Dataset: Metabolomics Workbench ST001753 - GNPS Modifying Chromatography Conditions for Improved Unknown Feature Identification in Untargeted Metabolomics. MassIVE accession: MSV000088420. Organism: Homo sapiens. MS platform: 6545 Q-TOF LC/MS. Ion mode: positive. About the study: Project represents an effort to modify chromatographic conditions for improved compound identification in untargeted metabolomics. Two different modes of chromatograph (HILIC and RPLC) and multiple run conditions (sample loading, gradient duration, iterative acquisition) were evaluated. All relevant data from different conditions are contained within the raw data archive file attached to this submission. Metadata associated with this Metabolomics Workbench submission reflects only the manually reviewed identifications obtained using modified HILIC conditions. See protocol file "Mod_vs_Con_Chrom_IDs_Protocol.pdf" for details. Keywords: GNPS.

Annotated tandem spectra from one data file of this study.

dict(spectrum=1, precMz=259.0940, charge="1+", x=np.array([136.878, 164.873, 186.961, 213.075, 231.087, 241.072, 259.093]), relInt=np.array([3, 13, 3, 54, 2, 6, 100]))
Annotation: Not annotated.

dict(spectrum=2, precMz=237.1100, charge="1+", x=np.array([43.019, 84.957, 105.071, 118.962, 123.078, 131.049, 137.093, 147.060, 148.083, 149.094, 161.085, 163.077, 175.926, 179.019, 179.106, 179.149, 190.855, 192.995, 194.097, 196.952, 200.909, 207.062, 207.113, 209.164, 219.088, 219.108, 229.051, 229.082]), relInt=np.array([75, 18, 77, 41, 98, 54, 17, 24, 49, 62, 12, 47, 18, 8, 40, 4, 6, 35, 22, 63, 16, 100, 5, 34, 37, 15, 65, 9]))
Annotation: Not annotated.

dict(spectrum=3, precMz=191.1066, charge="1+", x=np.array([91.054, 105.070, 107.049, 115.054, 117.070, 118.077, 119.086, 130.078, 145.101, 163.075]), relInt=np.array([27, 5, 30, 6, 100, 8, 10, 7, 57, 13]), label=["C7H7+", "C8H9+", "C7H7O+", "C9H7+", "C9H9+", "", "C9H11+", "", "C11H13+", "C10H11O2+"])
Annotation: Composition C12H15O2+; not identified further.

dict(spectrum=4, precMz=219.1012, charge="1+", x=np.array([43.019, 91.054, 107.049, 117.070, 129.068, 135.079, 145.065, 145.101, 146.073, 155.085, 163.075, 173.095, 191.106, 219.101]), relInt=np.array([6, 11, 10, 12, 4, 5, 4, 64, 12, 45, 58, 100, 14, 34]), label=["C2H3O+", "C7H7+", "C7H7O+", "C9H9+", "", "", "C10H9O+", "C11H13+", "", "C12H11+", "C10H11O2+", "C12H13O+", "C12H15O2+", "precursor"])
Annotation: Composition C13H15O3+; not identified further. Class: Phenylpropanoic acids.

dict(spectrum=5, precMz=332.0689, charge="1+", x=np.array([95.060, 121.040, 164.081, 332.068]), relInt=np.array([100, 61, 30, 6]), label=["C5H7N2+", "C6H5N2O+", "C8H10N3O+", "precursor"])
Annotation: C15H13N3O4S, seen as [M+H]+. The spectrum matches Piroxicam, CN1C(C(O)=Nc2ccccn2)=C(O)c2ccccc2S1(=O)=O (MSI level 2). Ambiguous: COC(=O)Nc1nc2ccc(S(=O)(=O)c3ccccc3)cc2[nH]1 fits too.

dict(spectrum=6, precMz=177.1272, charge="1+", x=np.array([41.038, 55.055, 86.974, 91.054, 105.070, 107.085, 115.054, 117.070, 119.083, 129.070, 131.085, 159.079, 159.117]), relInt=np.array([6, 13, 4, 19, 7, 6, 14, 100, 11, 10, 12, 4, 9]), label=["C3H5+", "C4H7+", "", "C7H7+", "C8H9+", "C8H11+", "C9H7+", "C9H9+", "", "C10H9+", "C10H11+", "", "C12H15+"])
Annotation: Composition C12H17O+; not identified further.

dict(spectrum=7, precMz=186.2212, charge="1+", x=np.array([41.039, 44.048, 51.940, 56.049, 56.933, 57.070, 70.955, 72.080, 74.097, 82.963, 84.043, 84.960, 101.019, 111.971, 130.158, 131.086, 131.163, 138.052, 139.928, 141.864, 141.919, 167.972, 171.073, 186.220]), relInt=np.array([17, 4, 3, 3, 4, 28, 2, 4, 6, 5, 6, 4, 3, 2, 31, 3, 5, 4, 2, 2, 5, 1, 4, 100]), label=["C3H5+", "", "", "", "", "C4H9+", "", "C4H10N+", "C4H12N+", "", "", "", "", "", "C8H20N+", "", "", "", "", "", "", "", "", "precursor"])
Annotation: Composition C12H28N+; not identified further. Class: Organonitrogen compounds.

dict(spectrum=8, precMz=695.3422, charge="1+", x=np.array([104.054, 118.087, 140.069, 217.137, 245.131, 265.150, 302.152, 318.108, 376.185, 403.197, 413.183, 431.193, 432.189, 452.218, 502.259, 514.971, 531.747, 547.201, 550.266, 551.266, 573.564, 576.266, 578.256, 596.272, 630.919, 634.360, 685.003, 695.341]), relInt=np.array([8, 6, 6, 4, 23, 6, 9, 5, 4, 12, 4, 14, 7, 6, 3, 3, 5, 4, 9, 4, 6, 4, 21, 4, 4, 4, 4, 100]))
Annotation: No annotation.

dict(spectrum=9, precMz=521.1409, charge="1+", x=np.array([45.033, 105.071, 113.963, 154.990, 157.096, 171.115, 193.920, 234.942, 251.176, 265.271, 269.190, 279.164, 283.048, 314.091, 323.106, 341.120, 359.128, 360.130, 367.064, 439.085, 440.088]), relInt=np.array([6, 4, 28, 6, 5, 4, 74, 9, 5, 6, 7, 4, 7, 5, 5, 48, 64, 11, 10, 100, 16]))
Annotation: No annotation.

dict(spectrum=10, precMz=332.2429, charge="1+", x=np.array([60.081, 85.028, 95.060, 103.040, 135.118, 145.049, 153.127, 255.160, 332.242]), relInt=np.array([21, 100, 11, 7, 5, 13, 5, 5, 53]), label=["C3H10N+", "C4H5O2+", "", "", "", "C6H9O4+", "C10H17O+", "", "precursor"])
Annotation: Level 3: CAR 10:0;O | C17H33NO5 | [M+H]+.

dict(spectrum=11, precMz=332.2429, charge="1+", x=np.array([60.081, 85.028, 95.060, 103.039, 144.102, 145.049, 153.126, 255.161, 273.169, 332.242]), relInt=np.array([16, 100, 8, 4, 5, 13, 5, 6, 5, 55]), label=["C3H10N+", "C4H5O2+", "", "C4H7O3+", "C7H14NO2+", "C6H9O4+", "C10H17O+", "", "C14H25O5+", "precursor"])
Annotation: acylcarnitine; CAR 10:0;O; C17H33NO5; [M+H]+.

dict(spectrum=12, precMz=363.2169, charge="1+", x=np.array([43.029, 58.036, 93.067, 95.086, 107.050, 109.065, 121.066, 123.081, 135.077, 145.100, 147.079, 153.089, 163.111, 171.079, 171.116, 187.110, 225.159, 237.163, 265.159, 267.171, 285.183, 291.193, 297.185, 301.176, 309.183, 327.194, 345.203, 363.216]), relInt=np.array([5, 5, 6, 13, 5, 7, 9, 5, 6, 5, 8, 11, 67, 5, 17, 6, 5, 5, 5, 29, 26, 10, 12, 5, 8, 13, 15, 100]), label=["", "", "", "C7H11+", "C7H7O+", "C7H9O+", "", "C8H11O+", "", "", "", "", "C11H15O+", "", "C13H15+", "C13H15O+", "", "C18H21+", "C19H21O+", "", "C19H25O2+", "", "C20H25O2+", "", "", "C21H27O3+", "", "precursor"])
Annotation: Composition C21H31O5+; not identified further.
Chance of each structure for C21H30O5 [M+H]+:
  COC1(C(=O)O)CCC2C3CCC4=CC(=O)CCC4(C)C3C(O)CC21C, p=0.15
  COC(=O)C1(O)CCC2C3CC=C4CC(=O)CCC4(C)C3C(O)CC21C, p=0.10
  Hydrocortisone, CC12CCC(=O)C=C1CCC1C2C(O)CC2(C)C1CCC2(O)C(=O)CO, p=0.09
  CC12CCC(=O)C=C1CCC1C2C(O)CC2(C)C1CCC2(O)C(O)=CO, p=0.04
  none of these, p=0.62

dict(spectrum=13, precMz=186.2212, charge="1+", x=np.array([41.039, 51.941, 57.070, 72.080, 72.936, 74.097, 79.053, 96.937, 101.021, 113.962, 115.053, 128.143, 128.166, 130.158, 167.857, 186.220]), relInt=np.array([27, 5, 36, 3, 5, 29, 2, 6, 2, 3, 4, 16, 2, 48, 4, 100]), label=["C3H5+", "", "C4H9+", "C4H10N+", "", "C4H12N+", "", "", "", "", "", "C8H18N+", "", "C8H20N+", "", "precursor"])
Annotation: Composition C12H28N+; not identified further.

dict(spectrum=14, precMz=314.2325, charge="1+", x=np.array([60.081, 69.070, 85.029, 135.116, 153.126, 255.159, 314.232]), relInt=np.array([16, 7, 100, 6, 12, 12, 19]), label=["C3H10N+", "C5H9+", "C4H5O2+", "C10H15+", "", "C14H23O4+", "precursor"])
Annotation: Lipid: CAR 10:1 (C17H31NO4, [M+H]+).

dict(spectrum=15, precMz=332.2429, charge="1+", x=np.array([60.082, 69.069, 85.029, 107.084, 121.039, 144.101, 145.049, 145.083, 153.126, 332.242]), relInt=np.array([21, 5, 100, 4, 4, 5, 8, 9, 15, 72]), label=["C3H10N+", "C5H9+", "C4H5O2+", "", "", "C7H14NO2+", "C6H9O4+", "", "", "precursor"])
Annotation: [M+H]+ of CAR 10:0;O, C17H33NO5 (rule-based lipid annotation).

dict(spectrum=16, precMz=332.2429, charge="1+", x=np.array([60.081, 85.028, 95.060, 103.038, 107.086, 121.040, 135.118, 144.079, 144.102, 145.049, 145.085, 153.128, 175.087, 241.095, 255.157, 332.242]), relInt=np.array([31, 100, 7, 9, 5, 12, 10, 9, 8, 12, 5, 8, 6, 5, 8, 87]), label=["C3H10N+", "C4H5O2+", "", "C4H7O3+", "C8H11+", "", "", "", "C7H14NO2+", "C6H9O4+", "C7H13O3+", "C10H17O+", "", "", "", "precursor"])
Annotation: acylcarnitine; CAR 10:0;O; C17H33NO5; [M+H]+.

dict(spectrum=17, precMz=312.2166, charge="1+", x=np.array([60.081, 67.053, 81.070, 85.029, 95.049, 123.116, 133.101, 144.100, 151.111, 253.144, 312.217]), relInt=np.array([9, 4, 8, 100, 12, 5, 7, 6, 5, 7, 12]), label=["C3H10N+", "C5H7+", "C6H9+", "C4H5O2+", "C6H7O+", "C9H15+", "C10H13+", "", "C10H15O+", "", "precursor"])
Annotation: [M+H]+ of CAR 10:2, C17H29NO4 (rule-based lipid annotation).

dict(spectrum=18, precMz=312.2166, charge="1+", x=np.array([60.081, 81.070, 85.028, 93.070, 151.111, 253.142, 312.216]), relInt=np.array([11, 8, 100, 4, 4, 13, 11]), label=["C3H10N+", "C6H9+", "C4H5O2+", "C7H9+", "C10H15O+", "C14H21O4+", "precursor"])
Annotation: acylcarnitine; CAR 10:2; C17H29NO4; [M+H]+.

dict(spectrum=19, precMz=369.1439, charge="1+", x=np.array([81.070, 106.065, 107.070, 107.085, 109.100, 120.081, 130.066, 135.116, 147.115, 158.059, 166.085, 176.070, 200.070, 204.059, 208.112, 246.073, 254.115, 287.271, 305.129, 309.120, 323.138, 351.131, 369.145]), relInt=np.array([8, 100, 7, 7, 8, 27, 8, 8, 8, 13, 9, 21, 24, 5, 6, 9, 13, 4, 15, 9, 9, 6, 14]), label=["C6H9+", "C7H8N+", "", "C8H11+", "C8H13+", "C8H10N+", "C9H8N+", "C10H15+", "", "C10H8NO+", "C9H12NO2+", "C10H10NO2+", "C12H10NO2+", "", "C15H14N+", "", "", "", "C19H17N2O2+", "", "C19H19N2O3+", "", "precursor"])
Annotation: C20H21N2O5+; most likely C20H20N2O5 as [M+H]+. No structure assigned.
Chance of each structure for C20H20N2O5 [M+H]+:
  O=C(O)CC(N=Cc1ccccc1)C(=O)NC(Cc1ccccc1)C(=O)O (in silico), p=0.13
  O=C(O)CC1NC(c2ccccc2)N(C(Cc2ccccc2)C(=O)O)C1=O (in silico), p=0.05
  none of these, p=0.82

dict(spectrum=20, precMz=314.2325, charge="1+", x=np.array([57.070, 60.079, 69.069, 81.070, 85.029, 86.033, 95.085, 103.037, 108.080, 111.116, 127.075, 134.058, 140.873, 148.077, 153.126, 159.980, 160.077, 161.069, 164.870, 186.088, 200.103, 243.112, 255.159, 268.135, 269.126, 287.137, 297.120, 314.230]), relInt=np.array([7, 11, 7, 6, 100, 14, 9, 7, 8, 13, 10, 11, 6, 11, 8, 9, 7, 17, 9, 23, 13, 60, 21, 8, 15, 16, 11, 27]), label=["C4H9+", "", "C5H9+", "C6H9+", "C4H5O2+", "", "C7H11+", "", "C7H10N+", "C8H15+", "C7H11O2+", "", "", "", "", "", "", "", "", "", "", "", "C14H23O4+", "", "", "", "", "precursor"])
Annotation: Fragments are those of a acylcarnitine. Mass fits CAR 10:1, C17H31NO4, as [M+H]+. Double-bond position and branching are not determined.
